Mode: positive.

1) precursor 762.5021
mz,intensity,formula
164.011,16,C4H7NO4P+
167.980,16,
184.074,100,
184.106,14,
185.084,14,
235.979,13,
370.346,15,C26H44N+
441.239,21,C23H38O6P+
457.186,13,
496.354,13,C28H51NO4P+
575.499,34,C37H67O4+ (loss of C6H6NO4P)
578.516,13,
622.868,14,
762.494,48,
Interpretation: Level 4: C43H73NO8P+. It comes off at 460 s.

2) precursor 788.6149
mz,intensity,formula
98.982,10,
117.089,8,
184.073,100,
184.136,7,
185.077,23,
216.990,8,C7H6O6P+
339.293,7,
376.986,7,
409.995,9,
482.266,8,
493.392,10,
604.526,15,C38H70NO4+ (loss of C6H17O4P)
605.551,13,C39H73O4+ (loss of C5H14NO4P)
784.575,12,
Interpretation: [M+H]+ of PC 36:1, C44H86NO8P (rule-based lipid annotation). Only the total of carbons and double bonds is known. It comes off at 519 s.

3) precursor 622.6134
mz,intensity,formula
87.042,12,
90.979,10,
119.084,13,C9H11+
190.068,11,
217.792,11,
252.270,22,C17H34N+
264.269,100,C18H34N+
264.328,11,
265.268,33,
267.282,13,
282.279,38,C18H36NO+
299.302,10,
313.899,10,
619.375,21,
Interpretation: Cer 18:1;O2/22:0, C40H79NO3, [M+H]+; ceramide by its class-specific fragments. Double-bond positions are not determined. It comes off at 776 s.

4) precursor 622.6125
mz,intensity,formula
90.975,12,
108.086,9,
227.135,8,
252.275,8,
253.274,14,
264.268,100,C18H34N+
265.270,38,
282.278,32,C18H36NO+
282.318,10,
282.982,8,
292.311,7,
315.345,7,
437.119,9,
475.292,7,
Interpretation: Level 3: Cer 18:1;O2/22:0 | C40H79NO3 | [M+H]+. It comes off at 783 s.

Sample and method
Acquired on: maXis
Study design: Cultured microbial communities from cystic fibrosis sputum were grown in tubes and sectioned along an oxygen gradient. Tubes were treated with antibiotics (tobramycin) or left untreated, and sections were profiled by LC-MS.
Run type: blank
Project: 3D WinCF Tubes
Accession: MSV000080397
